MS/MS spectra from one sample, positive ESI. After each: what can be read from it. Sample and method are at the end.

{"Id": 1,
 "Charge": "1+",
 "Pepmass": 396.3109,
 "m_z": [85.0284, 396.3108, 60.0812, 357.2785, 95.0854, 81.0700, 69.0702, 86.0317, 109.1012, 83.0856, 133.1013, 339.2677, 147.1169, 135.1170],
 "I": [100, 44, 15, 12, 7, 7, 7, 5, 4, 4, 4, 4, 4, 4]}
The ion is C23H42NO4+. Likely class: Fatty Acyls. Confidence 1.00. Retention time: 299 s.
Peaks:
  60.0812 C3H10N+
  69.0702 C5H9+
  81.0700 C6H9+
  83.0856 C6H11+
  85.0284 C4H5O2+
  95.0854 C7H11+
  109.1012 C8H13+
  133.1013 C10H13+
  147.1169 C11H15+
  396.3108 C23H42NO4+ (precursor)

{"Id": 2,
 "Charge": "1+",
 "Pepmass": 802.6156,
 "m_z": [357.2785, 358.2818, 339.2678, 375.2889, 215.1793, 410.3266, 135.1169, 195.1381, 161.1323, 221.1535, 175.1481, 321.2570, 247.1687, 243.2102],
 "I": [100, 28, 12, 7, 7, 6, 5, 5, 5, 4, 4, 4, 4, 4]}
The ion is C48H84NO8+. This ion alone may not settle the call. Confidence 0.94. Retention time: 300 s.
Peaks:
  135.1169 C10H15+
  161.1323 C12H17+
  175.1481 C13H19+
  195.1381 C12H19O2+
  215.1793 C16H23+
  221.1535 C14H21O2+
  247.1687 C16H23O2+
  321.2570 C24H33+
  339.2678 C24H35O+
  357.2785 C24H37O2+
  375.2889 C24H39O3+
  410.3266 C24H44NO4+

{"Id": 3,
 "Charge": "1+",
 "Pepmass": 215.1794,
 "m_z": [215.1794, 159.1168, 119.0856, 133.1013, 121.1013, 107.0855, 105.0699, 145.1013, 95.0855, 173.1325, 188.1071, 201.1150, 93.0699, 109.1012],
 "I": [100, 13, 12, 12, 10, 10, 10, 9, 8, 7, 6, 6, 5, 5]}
The ion is C16H23+. Possibly formed in the source. Confidence 1.00. Retention time: 301 s.
Peaks:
  93.0699 C7H9+
  95.0855 C7H11+
  105.0699 C8H9+
  107.0855 C8H11+
  109.1012 C8H13+
  119.0856 C9H11+ (loss of C7H12)
  133.1013 C10H13+ (loss of C6H10)
  145.1013 C11H13+ (loss of C5H10)
  159.1168 C12H15+ (loss of C4H8)
  173.1325 C13H17+ (loss of C3H6)
  215.1794 C16H23+ (precursor)

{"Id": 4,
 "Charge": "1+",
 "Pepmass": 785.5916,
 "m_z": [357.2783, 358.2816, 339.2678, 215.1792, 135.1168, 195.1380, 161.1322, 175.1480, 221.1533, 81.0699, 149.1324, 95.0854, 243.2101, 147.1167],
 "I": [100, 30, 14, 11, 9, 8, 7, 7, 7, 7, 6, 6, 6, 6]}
The ion is C48H81O8+. Confidence 1.00. Retention time: 301 s.
Peaks:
  81.0699 C6H9+
  95.0854 C7H11+
  135.1168 C10H15+
  147.1167 C11H15+
  149.1324 C11H17+
  161.1322 C12H17+
  175.1480 C13H19+
  195.1380 C12H19O2+
  215.1792 C16H23+
  221.1533 C14H21O2+
  243.2101 C18H27+
  339.2678 C24H35O+
  357.2783 C24H37O2+
Ranked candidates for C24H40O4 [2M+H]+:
  Deoxycholic acid, CC(CCC(=O)O)C1CCC2C3CCC4CC(O)CCC4(C)C3CC(O)C12C (24%)
  ChenoDeoxyCholic acid, CC(CCC(=O)O)C1CCC2C3C(O)CC4CC(O)CCC4(C)C3CCC12C (16%)
  Hyodeoxycholic acid, CC(CCC(=O)O)C1CCC2C3CC(O)C4CC(O)CCC4(C)C3CCC12C (12%)
  CC(CCC(=O)O)C1CCC2C3CCC4CC(O)CCC4(C)C3C(O)CC12C (8%)
  1beta,3alpha-Dihydroxy-5beta-cholan-24-oic Acid, CC(CCC(=O)O)C1CCC2C3CCC4CC(O)CC(O)C4(C)C3CCC12C (7%)
  not listed (33%)

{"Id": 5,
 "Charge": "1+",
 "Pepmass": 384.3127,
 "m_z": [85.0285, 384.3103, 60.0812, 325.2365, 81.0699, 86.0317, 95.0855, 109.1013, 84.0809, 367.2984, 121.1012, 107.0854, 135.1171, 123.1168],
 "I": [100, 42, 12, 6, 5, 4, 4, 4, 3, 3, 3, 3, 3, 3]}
Lipid: CAR 15:1 (C22H41NO4, [M+H]+). Retention time: 302 s.
Peaks:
  60.0812 C3H10N+
  81.0699 C6H9+
  85.0285 C4H5O2+
  325.2365 C19H33O4+ (loss of C3H9N)
  384.3103 C22H42NO4+ (precursor)

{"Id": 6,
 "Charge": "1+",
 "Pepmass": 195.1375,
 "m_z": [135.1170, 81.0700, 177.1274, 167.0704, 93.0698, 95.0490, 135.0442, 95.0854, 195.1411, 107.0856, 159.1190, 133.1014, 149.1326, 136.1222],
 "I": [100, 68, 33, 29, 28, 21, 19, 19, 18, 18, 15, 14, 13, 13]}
The ion is C12H19O2+. Confidence 1.00. Retention time: 303 s.
Peaks:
  81.0700 C6H9+
  93.0698 C7H9+
  95.0490 C6H7O+
  95.0854 C7H11+
  107.0856 C8H11+ (loss of C4H8O2)
  133.1014 C10H13+ (loss of C2H6O2)
  135.1170 C10H15+ (loss of C2H4O2)
  149.1326 C11H17+ (loss of CH2O2)
  177.1274 C12H17O+ (loss of H2O)

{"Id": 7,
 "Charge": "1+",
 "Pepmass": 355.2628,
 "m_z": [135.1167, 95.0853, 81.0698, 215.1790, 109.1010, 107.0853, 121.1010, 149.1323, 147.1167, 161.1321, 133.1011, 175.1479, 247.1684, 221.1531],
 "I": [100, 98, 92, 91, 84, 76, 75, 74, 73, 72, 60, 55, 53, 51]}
The ion is C24H35O2+. Confidence 1.00. Retention time: 304 s.
Peaks:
  81.0698 C6H9+
  95.0853 C7H11+
  107.0853 C8H11+
  109.1010 C8H13+
  133.1011 C10H13+
  135.1167 C10H15+
  147.1167 C11H15+
  149.1323 C11H17+
  161.1321 C12H17+
  175.1479 C13H19+
  215.1790 C16H23+
  221.1531 C14H21O2+
  247.1684 C16H23O2+

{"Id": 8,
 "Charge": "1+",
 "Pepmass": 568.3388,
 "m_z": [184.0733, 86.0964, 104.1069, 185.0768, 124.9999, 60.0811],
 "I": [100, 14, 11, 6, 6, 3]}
Lipid: LPC 22:6 (C30H50NO7P, [M+H]+). Retention time: 304 s.
Peaks:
  86.0964 C5H12N+
  104.1069 C5H14NO+
  124.9999 C2H6O4P+
  184.0733 C5H15NO4P+

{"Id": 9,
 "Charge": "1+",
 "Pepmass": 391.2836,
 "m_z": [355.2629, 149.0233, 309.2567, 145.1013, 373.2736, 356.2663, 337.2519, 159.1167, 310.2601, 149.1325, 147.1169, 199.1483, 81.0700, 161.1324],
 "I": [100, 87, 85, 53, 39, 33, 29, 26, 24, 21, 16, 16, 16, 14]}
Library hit: 12-Ketolithocholic acid; C24H38O4; [M+H]+; CC(CCC(=O)O)C1CCC2C3CCC4CC(O)CCC4(C)C3CC(=O)C12C. Retention time: 304 s.
Peaks:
  81.0700 C6H9+
  145.1013 C11H13+
  147.1169 C11H15+
  149.1325 C11H17+
  159.1167 C12H15+
  161.1324 C12H17+
  199.1483 C15H19+
  309.2567 C23H33+ (loss of CH6O4)
  337.2519 C24H33O+ (loss of 3 H2O)
  355.2629 C24H35O2+ (loss of 2 H2O)
  373.2736 C24H37O3+ (loss of H2O)

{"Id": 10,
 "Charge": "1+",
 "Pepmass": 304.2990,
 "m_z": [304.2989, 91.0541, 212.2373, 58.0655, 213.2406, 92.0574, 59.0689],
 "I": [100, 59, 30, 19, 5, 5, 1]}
[M]+ of C21H38N: Benzododecinium, CCCCCCCCCCCC[N+](C)(C)Cc1ccccc1, or an isomer much like it. Confidence 0.96. Retention time: 305 s.
Peaks:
  58.0655 C3H8N+
  91.0541 C7H7+
  212.2373 C14H30N+ (loss of C7H8)
  304.2989 C21H38N+ (precursor)
Ranked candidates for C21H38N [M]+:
  Benzododecinium, CCCCCCCCCCCC[N+](C)(C)Cc1ccccc1 (96%)
  not listed (4%)

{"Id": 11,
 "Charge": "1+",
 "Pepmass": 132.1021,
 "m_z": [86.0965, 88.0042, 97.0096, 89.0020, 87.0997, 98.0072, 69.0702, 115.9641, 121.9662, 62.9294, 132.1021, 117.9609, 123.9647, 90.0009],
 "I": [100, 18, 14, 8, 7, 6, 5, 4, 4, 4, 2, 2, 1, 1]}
Ion C6H14NO2+, likely [M+H]+ of C6H13NO2; structure open. Confidence 0.99. Retention time: 305 s.
Peaks:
  69.0702 C5H9+ (loss of CH5NO2)
  86.0965 C5H12N+ (loss of CH2O2)
  132.1021 C6H14NO2+ (precursor)
Ranked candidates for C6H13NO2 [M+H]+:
  Leucine, CC(C)CC(N)C(=O)O (13%)
  Isoleucine, CCC(C)C(N)C(=O)O (6%)
  Norleucine, CCCCC(N)C(=O)O (4%)
  not listed (77%)

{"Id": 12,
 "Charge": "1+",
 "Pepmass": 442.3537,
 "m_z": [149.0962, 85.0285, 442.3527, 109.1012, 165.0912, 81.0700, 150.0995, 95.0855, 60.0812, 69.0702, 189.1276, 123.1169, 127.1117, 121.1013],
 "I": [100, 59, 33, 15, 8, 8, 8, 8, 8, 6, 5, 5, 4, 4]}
Fragments are those of a acylcarnitine. Mass fits CAR 18:1;O, C25H47NO5, as [M+H]+. The places of the oxygens and of any double bond are not determined. Retention time: 306 s.
Peaks:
  60.0812 C3H10N+
  69.0702 C5H9+
  81.0700 C6H9+
  85.0285 C4H5O2+
  95.0855 C7H11+
  109.1012 C8H13+
  123.1169 C9H15+
  127.1117 C8H15O+
  149.0962 C10H13O+
  165.0912 C10H13O2+
  189.1276 C13H17O+
  442.3527 C25H48NO5+ (precursor)

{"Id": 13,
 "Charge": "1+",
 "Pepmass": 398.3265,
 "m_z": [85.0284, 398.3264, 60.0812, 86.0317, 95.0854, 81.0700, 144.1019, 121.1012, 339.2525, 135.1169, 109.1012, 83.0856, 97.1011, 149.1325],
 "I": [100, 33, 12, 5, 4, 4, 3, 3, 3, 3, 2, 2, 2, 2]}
acylcarnitine; CAR 16:1; C23H43NO4; [M+H]+. Retention time: 306 s.
Peaks:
  60.0812 C3H10N+
  85.0284 C4H5O2+
  398.3264 C23H44NO4+ (precursor)

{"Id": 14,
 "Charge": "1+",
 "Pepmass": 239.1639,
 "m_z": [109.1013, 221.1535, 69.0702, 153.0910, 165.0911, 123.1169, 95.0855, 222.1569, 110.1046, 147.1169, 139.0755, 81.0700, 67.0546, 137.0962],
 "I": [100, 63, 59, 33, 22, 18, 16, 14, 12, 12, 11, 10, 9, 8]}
The ion is C14H23O3+. Confidence 1.00. Retention time: 307 s.
Peaks:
  67.0546 C5H7+
  69.0702 C5H9+
  81.0700 C6H9+
  95.0855 C7H11+
  109.1013 C8H13+
  123.1169 C9H15+
  137.0962 C9H13O+
  139.0755 C8H11O2+
  147.1169 C11H15+ (loss of C3H8O3)
  153.0910 C9H13O2+ (loss of C5H10O)
  165.0911 C10H13O2+ (loss of C4H10O)
  221.1535 C14H21O2+ (loss of H2O)

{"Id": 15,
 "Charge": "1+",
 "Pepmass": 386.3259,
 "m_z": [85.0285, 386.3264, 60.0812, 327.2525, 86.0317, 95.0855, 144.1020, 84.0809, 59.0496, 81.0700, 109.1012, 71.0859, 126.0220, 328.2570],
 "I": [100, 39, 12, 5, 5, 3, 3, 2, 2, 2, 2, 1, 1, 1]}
acylcarnitine; CAR 15:0; C22H43NO4; [M+H]+. Retention time: 307 s.
Peaks:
  60.0812 C3H10N+
  85.0285 C4H5O2+
  327.2525 C19H35O4+ (loss of C3H9N)
  386.3264 C22H44NO4+ (precursor)

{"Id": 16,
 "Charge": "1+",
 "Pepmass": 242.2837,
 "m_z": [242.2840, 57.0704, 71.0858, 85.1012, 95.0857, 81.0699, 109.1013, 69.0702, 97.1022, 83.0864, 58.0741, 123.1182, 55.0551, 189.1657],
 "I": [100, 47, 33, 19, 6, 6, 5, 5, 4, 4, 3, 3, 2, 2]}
The ion is C16H36N+. Confidence 1.00. Retention time: 308 s.
Peaks:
  57.0704 C4H9+
  69.0702 C5H9+
  71.0858 C5H11+
  83.0864 C6H11+
  85.1012 C6H13+
  97.1022 C7H13+
  242.2840 C16H36N+ (precursor)

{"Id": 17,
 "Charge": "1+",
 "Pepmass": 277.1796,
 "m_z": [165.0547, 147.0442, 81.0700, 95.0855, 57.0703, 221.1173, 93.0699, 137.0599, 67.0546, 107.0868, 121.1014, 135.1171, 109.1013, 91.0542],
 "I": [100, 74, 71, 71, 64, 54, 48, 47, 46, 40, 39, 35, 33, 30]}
Ion C17H25O3+, likely [M+H]+ of C17H24O3; structure open. Confidence 0.82. Retention time: 308 s.
Peaks:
  57.0703 C4H9+
  67.0546 C5H7+
  81.0700 C6H9+
  91.0542 C7H7+
  93.0699 C7H9+
  95.0855 C7H11+
  107.0868 C8H11+
  109.1013 C8H13+
  135.1171 C10H15+
  137.0599 C8H9O2+
  147.0442 C9H7O2+
  165.0547 C9H9O3+
  221.1173 C13H17O3+ (loss of C4H8)
Ranked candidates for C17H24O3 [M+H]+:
  3,5-Di-tert-butyl-4-hydroxycinnamic acid, (E)-, CC(C)(C)c1cc(C=CC(=O)O)cc(C(C)(C)C)c1O (45%)
  1-(3,5-ditert-butyl-4-hydroxyphenyl)propane-1,2-dione, CC(=O)C(=O)c1cc(C(C)(C)C)c(O)c(C(C)(C)C)c1 (6%)
  5,7-ditert-butyl-3-hydroxy-3-methyl-1-benzofuran-2-one, CC(C)(C)c1cc(C(C)(C)C)c2c(c1)C(C)(O)C(=O)O2 (5%)
  not listed (44%)

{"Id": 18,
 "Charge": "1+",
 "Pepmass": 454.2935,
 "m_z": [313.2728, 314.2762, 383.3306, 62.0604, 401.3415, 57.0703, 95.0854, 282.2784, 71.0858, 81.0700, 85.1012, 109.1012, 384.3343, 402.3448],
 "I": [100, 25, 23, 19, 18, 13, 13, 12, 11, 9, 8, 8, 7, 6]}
LPE 16:0, C21H44NO7P, [M+H]+; lysophosphatidylethanolamine by its class-specific fragments. Retention time: 309 s.
Peaks:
  57.0703 C4H9+
  62.0604 C2H8NO+
  71.0858 C5H11+
  81.0700 C6H9+
  85.1012 C6H13+
  95.0854 C7H11+
  109.1012 C8H13+
  282.2784 C18H36NO+
  313.2728 C19H37O3+

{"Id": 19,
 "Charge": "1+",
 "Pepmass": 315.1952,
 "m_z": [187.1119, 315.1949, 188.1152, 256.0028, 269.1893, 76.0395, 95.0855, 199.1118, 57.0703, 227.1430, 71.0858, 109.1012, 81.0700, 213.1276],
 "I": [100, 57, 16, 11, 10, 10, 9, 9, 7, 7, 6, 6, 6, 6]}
C20H26O3, [M+H]+: 1,4a-dimethyl-9-oxo-7-propan-2-yl-3,4,10,10a-tetrahydro-2H-phenanthrene-1-carboxylic acid or an isomer (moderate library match). C1CCC2(C)c3ccc(C(C)C)cc3C(=O)CC2C1(C)C(=O)O. Retention time: 309 s.
Peaks:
  187.1119 C13H15O+
  199.1118 C14H15O+
  213.1276 C15H17O+
  227.1430 C16H19O+ (loss of C4H8O2)
  269.1893 C19H25O+ (loss of CH2O2)
  315.1949 C20H27O3+ (precursor)

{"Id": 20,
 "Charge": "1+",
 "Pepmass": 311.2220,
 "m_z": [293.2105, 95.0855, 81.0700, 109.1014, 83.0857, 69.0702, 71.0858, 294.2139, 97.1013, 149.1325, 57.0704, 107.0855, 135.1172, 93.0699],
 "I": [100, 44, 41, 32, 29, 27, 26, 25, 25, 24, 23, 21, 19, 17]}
Level 3: related to FA 18:2;O, with +O -H2 (+13.9793 Da). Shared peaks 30, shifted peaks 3. That gives C18H30O4 ([M+H]+). The scaffold is a hypothesis. Retention time: 310 s.
Peaks:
  57.0704 C4H9+
  69.0702 C5H9+
  71.0858 C5H11+
  81.0700 C6H9+
  83.0857 C6H11+
  93.0699 C7H9+
  95.0855 C7H11+
  97.1013 C7H13+
  107.0855 C8H11+
  109.1014 C8H13+
  135.1172 C10H15+
  149.1325 C11H17+
  293.2105 C18H29O3+ (loss of H2O)

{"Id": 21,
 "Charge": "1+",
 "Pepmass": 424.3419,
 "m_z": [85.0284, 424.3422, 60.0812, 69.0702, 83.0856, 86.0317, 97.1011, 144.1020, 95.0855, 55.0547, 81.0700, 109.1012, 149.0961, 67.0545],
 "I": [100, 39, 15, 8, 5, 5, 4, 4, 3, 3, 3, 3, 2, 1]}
The ion is C25H46NO4+. Confidence 1.00. Retention time: 310 s.
Peaks:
  60.0812 C3H10N+
  69.0702 C5H9+
  83.0856 C6H11+
  85.0284 C4H5O2+
  424.3422 C25H46NO4+ (precursor)

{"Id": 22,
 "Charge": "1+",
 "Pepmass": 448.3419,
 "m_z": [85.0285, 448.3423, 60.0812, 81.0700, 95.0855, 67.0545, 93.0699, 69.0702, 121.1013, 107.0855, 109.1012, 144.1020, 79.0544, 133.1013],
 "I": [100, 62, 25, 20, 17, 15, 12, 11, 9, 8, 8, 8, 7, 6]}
[M+H]+ of CAR 20:4, C27H45NO4; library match, given at the level the spectrum supports. Retention time: 310 s.
Peaks:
  60.0812 C3H10N+
  67.0545 C5H7+
  69.0702 C5H9+
  79.0544 C6H7+
  81.0700 C6H9+
  85.0285 C4H5O2+
  93.0699 C7H9+
  95.0855 C7H11+
  107.0855 C8H11+
  109.1012 C8H13+
  133.1013 C10H13+
  144.1020 C7H14NO2+
  448.3423 C27H46NO4+ (precursor)

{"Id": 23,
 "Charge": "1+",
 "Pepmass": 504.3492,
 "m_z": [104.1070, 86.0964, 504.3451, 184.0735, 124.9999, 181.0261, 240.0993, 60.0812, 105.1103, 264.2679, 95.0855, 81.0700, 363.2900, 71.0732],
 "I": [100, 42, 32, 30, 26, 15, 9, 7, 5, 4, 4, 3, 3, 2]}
Ion C26H51NO6P+, likely [M+H]+ of C26H50NO6P; structure open. Confidence 0.93. Retention time: 311 s.
Peaks:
  60.0812 C3H10N+
  86.0964 C5H12N+
  104.1070 C5H14NO+
  124.9999 C2H6O4P+
  181.0261 C5H10O5P+
  184.0735 C5H15NO4P+
  240.0993 C8H19NO5P+
  264.2679 C18H34N+
  504.3451 C26H51NO6P+ (precursor)

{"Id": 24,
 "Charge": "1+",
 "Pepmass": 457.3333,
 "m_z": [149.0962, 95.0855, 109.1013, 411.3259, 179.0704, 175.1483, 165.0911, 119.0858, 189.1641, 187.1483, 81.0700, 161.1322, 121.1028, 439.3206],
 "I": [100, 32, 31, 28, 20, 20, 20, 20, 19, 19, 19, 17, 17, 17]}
Ion C29H45O4+, likely [M+H]+ of C29H44O4; structure open. Confidence 0.85. Retention time: 311 s.
Peaks:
  81.0700 C6H9+
  95.0855 C7H11+
  109.1013 C8H13+
  119.0858 C9H11+
  149.0962 C10H13O+
  161.1322 C12H17+
  165.0911 C10H13O2+
  175.1483 C13H19+
  179.0704 C10H11O3+
  187.1483 C14H19+
  189.1641 C14H21+
  411.3259 C28H43O2+ (loss of CH2O2)
  439.3206 C29H43O3+ (loss of H2O)
Ranked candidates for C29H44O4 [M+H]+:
  30-Norhederagenin, C=C1CCC2(C(=O)O)CCC3(C)C(=CCC4C5(C)CCC(O)C(C)(CO)C5CCC43C)C2C1 (11%)
  CC(C)=CCCC1=C2C(CC3(C)C2CC(O)C2C4(C)CCC(O)C(C)C4CCC23C)OC1=O (4%)
  not listed (85%)

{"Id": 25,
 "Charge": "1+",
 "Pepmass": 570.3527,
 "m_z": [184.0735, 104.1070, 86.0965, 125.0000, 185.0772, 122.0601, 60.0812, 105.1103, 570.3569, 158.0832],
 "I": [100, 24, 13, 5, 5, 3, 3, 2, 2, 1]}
[M+H]+ of LPC 22:5, C30H52NO7P (rule-based lipid annotation). Retention time: 311 s.
Peaks:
  86.0965 C5H12N+
  104.1070 C5H14NO+
  125.0000 C2H6O4P+
  184.0735 C5H15NO4P+
  570.3569 C30H53NO7P+ (precursor)

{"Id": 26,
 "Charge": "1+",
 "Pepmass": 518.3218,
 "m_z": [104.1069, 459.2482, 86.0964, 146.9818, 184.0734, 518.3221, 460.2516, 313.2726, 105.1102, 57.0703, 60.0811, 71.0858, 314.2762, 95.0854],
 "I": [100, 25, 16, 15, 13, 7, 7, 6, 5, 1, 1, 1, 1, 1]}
LPC 16:0, C24H50NO7P, [M+Na]+ (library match). The spectrum gives chain length, not branching or attachment site. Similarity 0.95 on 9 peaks. Retention time: 311 s.
Peaks:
  57.0703 C4H9+
  60.0811 C3H10N+
  71.0858 C5H11+
  86.0964 C5H12N+
  95.0854 C7H11+
  104.1069 C5H14NO+
  146.9818 C2H5NaO4P+
  313.2726 C19H37O3+
  459.2482 C21H41NaO7P+ (loss of C3H9N)
  518.3221 C24H50NNaO7P+ (precursor)

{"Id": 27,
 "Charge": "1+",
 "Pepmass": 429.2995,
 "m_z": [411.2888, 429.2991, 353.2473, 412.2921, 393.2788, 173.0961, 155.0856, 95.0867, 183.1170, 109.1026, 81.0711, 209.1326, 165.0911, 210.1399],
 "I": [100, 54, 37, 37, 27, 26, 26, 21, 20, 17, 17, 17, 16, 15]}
The ion is C27H41O4+. Confidence 0.98. Retention time: 312 s.
Peaks:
  81.0711 C6H9+
  95.0867 C7H11+
  155.0856 C12H11+
  165.0911 C10H13O2+
  173.0961 C12H13O+
  183.1170 C14H15+
  209.1326 C16H17+
  353.2473 C24H33O2+ (loss of C3H8O2)
  393.2788 C27H37O2+ (loss of 2 H2O)
  411.2888 C27H39O3+ (loss of H2O)
  429.2991 C27H41O4+ (precursor)

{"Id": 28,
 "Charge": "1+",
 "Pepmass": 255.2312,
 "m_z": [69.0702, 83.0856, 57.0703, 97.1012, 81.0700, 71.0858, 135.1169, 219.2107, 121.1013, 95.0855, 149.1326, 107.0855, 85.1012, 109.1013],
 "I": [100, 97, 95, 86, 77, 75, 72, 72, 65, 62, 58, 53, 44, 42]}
The ion is C16H31O2+. Confidence 1.00. Retention time: 312 s.
Peaks:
  57.0703 C4H9+
  69.0702 C5H9+
  71.0858 C5H11+
  81.0700 C6H9+
  83.0856 C6H11+
  85.1012 C6H13+
  95.0855 C7H11+
  97.1012 C7H13+
  107.0855 C8H11+
  109.1013 C8H13+
  135.1169 C10H15+
  219.2107 C16H27+ (loss of 2 H2O)

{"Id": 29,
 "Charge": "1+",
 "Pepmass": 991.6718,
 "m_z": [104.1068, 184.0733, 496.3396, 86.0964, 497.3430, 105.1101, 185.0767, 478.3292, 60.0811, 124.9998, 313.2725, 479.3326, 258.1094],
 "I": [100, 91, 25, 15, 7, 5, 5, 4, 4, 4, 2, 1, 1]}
The ion is C48H101N2O14P2+. Confidence 0.98. Retention time: 312 s.
Peaks:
  60.0811 C3H10N+
  86.0964 C5H12N+
  104.1068 C5H14NO+
  124.9998 C2H6O4P+
  184.0733 C5H15NO4P+

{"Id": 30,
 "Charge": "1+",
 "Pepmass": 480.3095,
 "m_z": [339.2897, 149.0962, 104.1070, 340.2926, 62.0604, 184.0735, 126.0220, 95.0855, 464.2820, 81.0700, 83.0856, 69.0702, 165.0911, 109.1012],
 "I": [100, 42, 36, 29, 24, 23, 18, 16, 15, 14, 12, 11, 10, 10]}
The ion is C23H47NO7P+. Confidence 0.99. Retention time: 313 s.
Peaks:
  62.0604 C2H8NO+
  69.0702 C5H9+
  81.0700 C6H9+
  83.0856 C6H11+
  95.0855 C7H11+
  104.1070 C5H14NO+
  109.1012 C8H13+
  149.0962 C10H13O+
  165.0911 C10H13O2+
  184.0735 C5H15NO4P+
  339.2897 C21H39O3+

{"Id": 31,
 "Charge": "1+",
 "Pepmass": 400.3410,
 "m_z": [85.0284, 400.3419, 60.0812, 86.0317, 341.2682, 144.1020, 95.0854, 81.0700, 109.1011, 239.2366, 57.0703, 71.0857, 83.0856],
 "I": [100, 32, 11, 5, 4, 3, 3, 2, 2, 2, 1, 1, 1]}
The ion is C23H46NO4+. Likely class: Fatty Acyls. Confidence 1.00. Retention time: 313 s.
Peaks:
  60.0812 C3H10N+
  85.0284 C4H5O2+
  341.2682 C20H37O4+ (loss of C3H9N)
  400.3419 C23H46NO4+ (precursor)

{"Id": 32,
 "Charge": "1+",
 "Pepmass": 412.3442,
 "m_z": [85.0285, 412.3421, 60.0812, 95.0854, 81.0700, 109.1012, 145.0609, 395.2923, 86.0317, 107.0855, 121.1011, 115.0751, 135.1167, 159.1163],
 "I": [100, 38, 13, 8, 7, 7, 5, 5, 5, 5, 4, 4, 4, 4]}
Lipid: CAR 17:1 (C24H45NO4, [M+H]+). The chain is known only by its carbons and double bonds. Retention time: 313 s.
Peaks:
  60.0812 C3H10N+
  81.0700 C6H9+
  85.0285 C4H5O2+
  95.0854 C7H11+
  107.0855 C8H11+
  109.1012 C8H13+
  115.0751 C6H11O2+
  412.3421 C24H46NO4+ (precursor)

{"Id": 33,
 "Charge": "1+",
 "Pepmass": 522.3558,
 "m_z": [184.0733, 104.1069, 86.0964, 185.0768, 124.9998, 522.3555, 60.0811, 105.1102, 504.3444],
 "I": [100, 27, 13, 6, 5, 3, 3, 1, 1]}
lysophosphatidylcholine; LPC 18:1; C26H52NO7P; [M+H]+. Retention time: 313 s.
Peaks:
  86.0964 C5H12N+
  104.1069 C5H14NO+
  124.9998 C2H6O4P+
  184.0733 C5H15NO4P+
  522.3555 C26H53NO7P+ (precursor)

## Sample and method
Organism or sample type: Mus musculus
MS platform: Q-Exactive
Preparation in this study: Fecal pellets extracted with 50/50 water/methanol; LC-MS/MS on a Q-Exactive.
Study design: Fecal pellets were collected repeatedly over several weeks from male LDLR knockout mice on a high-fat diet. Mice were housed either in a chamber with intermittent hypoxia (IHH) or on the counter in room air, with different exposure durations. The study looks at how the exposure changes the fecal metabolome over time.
This injection: time: collection 3; extract: 50/50 water/methanol; medium: high-fat diet; cage: 11; treatment: room air control; dose: 4 weeks; latitude and longitude as deposited: 32.84 N, 117.26 W; genotype: LDLR knockout; material: feces; setting: On counter
Title: Mouse Fecal Metabolites
